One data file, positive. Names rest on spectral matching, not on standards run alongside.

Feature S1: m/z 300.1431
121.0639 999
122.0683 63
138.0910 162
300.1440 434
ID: Ion C14H22NO6+, likely [M+H]+ of C14H21NO6; structure open. Confidence 0.99. It comes off at 0.3 min.
Peak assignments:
121.0639 C8H9O+
138.0910 C8H12NO+
300.1440 precursor
Ranked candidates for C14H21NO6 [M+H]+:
NCCc1ccc(OC2OC(CO)C(O)C(O)C2O)cc1 (in silico) 0.15
something else 0.85

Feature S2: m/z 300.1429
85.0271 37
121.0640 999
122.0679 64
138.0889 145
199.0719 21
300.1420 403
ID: The ion is C14H22NO6+. Confidence 0.99. It comes off at 0.4 min.
Peak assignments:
121.0640 C8H9O+
300.1420 precursor

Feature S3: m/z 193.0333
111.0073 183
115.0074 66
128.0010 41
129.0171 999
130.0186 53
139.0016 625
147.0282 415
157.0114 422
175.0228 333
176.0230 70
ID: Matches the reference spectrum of Citric acid. Formula C6H8O7, ion [M+H]+, structure O=C(O)CC(O)(CC(=O)O)C(=O)O. Class: Organic acids and derivatives > Carboxylic acids and derivatives. It comes off at 0.4 min.
Peak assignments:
111.0073 C5H3O3+ (CH6O4 lost)
129.0171 C5H5O4+ (CH2O2 + H2O lost)
147.0282 C5H7O5+ (CH2O2 lost)
157.0114 C6H5O5+ (2 H2O lost)
175.0228 C6H7O6+ (H2O lost)

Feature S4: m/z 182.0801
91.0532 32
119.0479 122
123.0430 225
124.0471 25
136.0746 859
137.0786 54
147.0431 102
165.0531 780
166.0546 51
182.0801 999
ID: Putatively Tyrosine (C9H11NO3, [M+H]+): NC(Cc1ccc(O)cc1)C(=O)O. Class: Organic acids and derivatives > Carboxylic acids and derivatives. It comes off at 0.4 min.
Peak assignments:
119.0479 C8H7O+ (CH5NO2 lost)
123.0430 C7H7O2+ (C2H5NO lost)
136.0746 C8H10NO+ (CH2O2 lost)
147.0431 C9H7O2+ (H2O + NH3 lost)
165.0531 C9H9O3+ (NH3 lost)
182.0801 precursor

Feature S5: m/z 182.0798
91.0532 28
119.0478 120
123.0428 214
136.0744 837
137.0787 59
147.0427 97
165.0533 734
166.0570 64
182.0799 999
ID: [M+H]+, C9H11NO3, C(c1ccc(O)cc1)C(N)C(=O)O, Tyrosine [level 2]. Belongs to Organic acids and derivatives > Carboxylic acids and derivatives. It comes off at 0.4 min.
Peak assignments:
119.0478 C8H7O+ (CH5NO2 lost)
123.0428 C7H7O2+ (C2H5NO lost)
136.0744 C8H10NO+ (CH2O2 lost)
147.0427 C9H7O2+ (H2O + NH3 lost)
165.0533 C9H9O3+ (NH3 lost)
182.0799 precursor

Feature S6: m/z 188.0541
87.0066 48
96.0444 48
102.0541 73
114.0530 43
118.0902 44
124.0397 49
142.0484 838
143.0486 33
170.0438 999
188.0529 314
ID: The ion is C7H10NO5+. Likely class: Carboxylic acids and derivatives. Confidence 1.00. It comes off at 0.4 min.
Peak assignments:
87.0066 C3H3O3+
96.0444 C5H6NO+ (C2H4O4 lost)
102.0541 C4H8NO2+ (C3H2O3 lost)
114.0530 C5H8NO2+ (C2H2O3 lost)
124.0397 C6H6NO2+ (CH2O2 + H2O lost)
142.0484 C6H8NO3+ (CH2O2 lost)
170.0438 C7H8NO4+ (H2O lost)
188.0529 precursor

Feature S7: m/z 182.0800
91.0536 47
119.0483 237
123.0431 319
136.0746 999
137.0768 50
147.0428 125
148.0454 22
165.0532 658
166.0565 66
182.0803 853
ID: C9H11NO3, seen as [M+H]+. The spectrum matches Tyrosine, NC(Cc1ccc(O)cc1)C(=O)O (MSI level 2). (Carboxylic acids and derivatives). It comes off at 0.4 min.
Peak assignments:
91.0536 C7H7+ (C2H5NO3 lost)
119.0483 C8H7O+ (CH5NO2 lost)
123.0431 C7H7O2+ (C2H5NO lost)
136.0746 C8H10NO+ (CH2O2 lost)
147.0428 C9H7O2+ (H2O + NH3 lost)
165.0532 C9H9O3+ (NH3 lost)
182.0803 precursor

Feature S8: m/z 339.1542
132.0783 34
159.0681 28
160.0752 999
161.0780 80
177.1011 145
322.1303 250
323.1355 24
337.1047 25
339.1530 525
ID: Ion C16H23N2O6+, likely [M+H]+ of C16H22N2O6; structure open. Confidence 0.99. It comes off at 0.5 min.
Peak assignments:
160.0752 C10H10NO+
177.1011 C10H13N2O+
339.1530 precursor
Ranked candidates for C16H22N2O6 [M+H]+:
NCCc1c[nH]c2ccc(OC3OC(CO)C(O)C(O)C3O)cc12 (in silico) 0.09
NCCc1cn(C2CC(O)C(O)C(O)(CO)O2)c2ccc(O)cc12 0.03
NCCc1c[nH]c2cc(OC3OC(CO)C(O)C(O)C3O)ccc12 (in silico) 0.03
something else 0.85

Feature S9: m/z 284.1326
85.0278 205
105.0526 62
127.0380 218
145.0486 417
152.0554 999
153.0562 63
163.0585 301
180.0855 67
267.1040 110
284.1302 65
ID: The ion is C10H22NO8+. Confidence 0.99. It comes off at 0.6 min.
Peak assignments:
85.0278 C4H5O2+
105.0526 C4H9O3+
127.0380 C6H7O3+
145.0486 C6H9O4+
152.0554 C4H10NO5+
163.0585 C6H11O5+
180.0855 C6H14NO5+
267.1040 C10H19O8+ (NH3 lost)
284.1302 precursor

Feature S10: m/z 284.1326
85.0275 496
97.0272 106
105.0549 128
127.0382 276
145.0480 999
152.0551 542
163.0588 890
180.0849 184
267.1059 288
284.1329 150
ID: The ion is C10H22NO8+. Confidence 0.99. It comes off at 0.6 min.
Peak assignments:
85.0275 C4H5O2+
97.0272 C5H5O2+
105.0549 C4H9O3+
127.0382 C6H7O3+
145.0480 C6H9O4+
152.0551 C4H10NO5+
163.0588 C6H11O5+
180.0849 C6H14NO5+
267.1059 C10H19O8+ (NH3 lost)
284.1329 precursor

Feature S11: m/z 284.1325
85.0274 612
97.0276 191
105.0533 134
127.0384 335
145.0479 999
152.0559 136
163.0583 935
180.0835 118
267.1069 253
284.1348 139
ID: Ion C10H22NO8+, likely [M+NH4]+ of C10H18O8; structure open. Confidence 0.97. It comes off at 0.6 min.
Peak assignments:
85.0274 C4H5O2+
97.0276 C5H5O2+
105.0533 C4H9O3+
127.0384 C6H7O3+
145.0479 C6H9O4+
163.0583 C6H11O5+
267.1069 C10H19O8+ (NH3 lost)
284.1348 precursor

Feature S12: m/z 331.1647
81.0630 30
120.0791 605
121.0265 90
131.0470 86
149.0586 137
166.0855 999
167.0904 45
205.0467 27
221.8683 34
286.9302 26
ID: The ion is C18H23N2O4+. Likely class: Carboxylic acids and derivatives. Confidence 1.00. It comes off at 0.8 min.
Peak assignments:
120.0791 C8H10N+
121.0265 C7H5O2+
131.0470 C9H7O+
149.0586 C9H9O2+
166.0855 C9H12NO2+

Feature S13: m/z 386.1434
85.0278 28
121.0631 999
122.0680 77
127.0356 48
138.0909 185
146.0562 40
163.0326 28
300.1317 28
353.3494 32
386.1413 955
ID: Ion C17H24NO9+, likely [M+H]+ of C17H23NO9; structure open. Confidence 0.91. It comes off at 1.1 min.
Peak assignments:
121.0631 C8H9O+
138.0909 C8H12NO+
386.1413 precursor
Ranked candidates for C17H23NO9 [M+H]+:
NCCc1ccc(OC2OC(COC(=O)CC(=O)O)C(O)C(O)C2O)cc1 (in silico) 0.20
something else 0.80

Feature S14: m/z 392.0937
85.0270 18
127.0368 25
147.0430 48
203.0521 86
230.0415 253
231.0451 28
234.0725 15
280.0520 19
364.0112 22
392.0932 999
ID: Ion C16H19NNaO9+, likely [M+Na]+ of C16H19NO9; structure open. Confidence 0.91. It comes off at 1.1 min.
Peak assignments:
85.0270 C4H5O2+
147.0430 C9H7O2+
230.0415 C10H9NNaO4+
234.0725 C10H13NNaO4+
392.0932 precursor
Ranked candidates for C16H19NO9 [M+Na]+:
O=C(O)CC1(OC2OC(CO)C(O)C(O)C2O)C(=O)Nc2ccccc21 0.15
something else 0.85

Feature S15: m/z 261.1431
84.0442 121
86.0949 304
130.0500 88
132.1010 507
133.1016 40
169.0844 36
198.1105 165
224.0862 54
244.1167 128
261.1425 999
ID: Formula C11H20N2O5, ion [M+H]+. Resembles gamma-Glutamylleucine (CC(C)CC(N=C(O)CCC(N)C(=O)O)C(=O)O) but not peak for peak; possibly an isomer. (Carboxylic acids and derivatives). It comes off at 1.4 min.
Peak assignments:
84.0442 C4H6NO+
86.0949 C5H12N+
130.0500 C5H8NO3+
132.1010 C6H14NO2+
169.0844 C9H13O3+ (C2H8N2O2 lost)
198.1105 C10H16NO3+ (CH5NO2 lost)
244.1167 C11H18NO5+ (NH3 lost)
261.1425 precursor

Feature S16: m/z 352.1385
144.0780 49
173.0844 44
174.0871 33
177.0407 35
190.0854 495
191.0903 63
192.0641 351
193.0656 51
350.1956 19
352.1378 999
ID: Ion C17H22NO7+, likely [M+H]+ of C17H21NO7; structure open. Confidence 0.91. It comes off at 1.5 min.
Peak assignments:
190.0854 C11H12NO2+
192.0641 C10H10NO3+
352.1378 precursor
Ranked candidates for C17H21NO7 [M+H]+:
Cn1c(=O)cc(COC2OC(CO)C(O)C(O)C2O)c2ccccc21 (in silico) 0.09
Cn1c(COC2OC(CO)C(O)C(O)C2O)cc(=O)c2ccccc21 (in silico) 0.08
something else 0.83

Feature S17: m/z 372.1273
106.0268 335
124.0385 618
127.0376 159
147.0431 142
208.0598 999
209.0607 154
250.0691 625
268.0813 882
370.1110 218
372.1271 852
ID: Ion C16H22NO9+, likely [M+H]+ of C16H21NO9; structure open. Confidence 0.91. It comes off at 1.7 min.
Peak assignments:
106.0268 C6H4NO+
124.0385 C6H6NO2+
127.0376 C6H7O3+
147.0431 C9H7O2+
208.0598 C10H10NO4+
250.0691 C12H12NO5+
268.0813 C12H14NO6+
372.1271 precursor

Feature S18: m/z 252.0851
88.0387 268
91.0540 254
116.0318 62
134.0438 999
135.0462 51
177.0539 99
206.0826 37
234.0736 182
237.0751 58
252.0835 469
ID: [M+H]+ of C12H13NO5. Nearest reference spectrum Phenylacetylaspartic acid, O=C(O)CC(NC(=O)Cc1ccccc1)C(=O)O; the fit is partial, so an isomer is as likely. Class: Organic acids and derivatives > Carboxylic acids and derivatives. It comes off at 1.8 min.
Peak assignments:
88.0387 C3H6NO2+
91.0540 C7H7+
134.0438 C4H8NO4+
234.0736 C12H12NO4+ (H2O lost)
252.0835 precursor

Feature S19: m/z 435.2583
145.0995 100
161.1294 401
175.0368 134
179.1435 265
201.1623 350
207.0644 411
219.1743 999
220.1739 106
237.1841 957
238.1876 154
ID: Ion C21H39O9+, likely [M+H]+ of C21H38O9; structure open. Confidence 0.90. It comes off at 1.8 min.
Peak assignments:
145.0995 C11H13+
175.0368 C10H7O3+
179.1435 C12H19O+
201.1623 C15H21+
207.0644 C11H11O4+
219.1743 C15H23O+
237.1841 C15H25O2+

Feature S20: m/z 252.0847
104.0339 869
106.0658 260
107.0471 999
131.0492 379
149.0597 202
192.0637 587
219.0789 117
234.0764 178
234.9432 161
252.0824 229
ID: Ion C12H14NO5+, likely [M+H]+ of C12H13NO5; structure open. Confidence 0.94. It comes off at 1.8 min.
Peak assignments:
104.0339 C3H6NO3+
106.0658 C7H8N+
107.0471 C7H7O+
131.0492 C9H7O+
149.0597 C9H9O2+
192.0637 C10H10NO3+ (C2H4O2 lost)
234.0764 C12H12NO4+ (H2O lost)
252.0824 precursor
Ranked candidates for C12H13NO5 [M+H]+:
O=C(O)CC(=O)NC(CC(=O)O)c1ccccc1 (in silico) 0.21
something else 0.79

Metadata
Organism or sample type: Citrus sinensis
Instrument: maXis 4G
Preparation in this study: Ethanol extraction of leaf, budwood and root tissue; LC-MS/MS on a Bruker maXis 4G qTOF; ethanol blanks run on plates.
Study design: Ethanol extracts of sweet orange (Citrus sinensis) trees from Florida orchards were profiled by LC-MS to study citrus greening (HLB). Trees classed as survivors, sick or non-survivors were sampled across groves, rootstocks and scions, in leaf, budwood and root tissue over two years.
Strain: Valencia scion
Setting: orchard grove
Genotype: rootstock Swingle
Disease rating: 3
Extract: ethanol
Material: Budwood
Dataset: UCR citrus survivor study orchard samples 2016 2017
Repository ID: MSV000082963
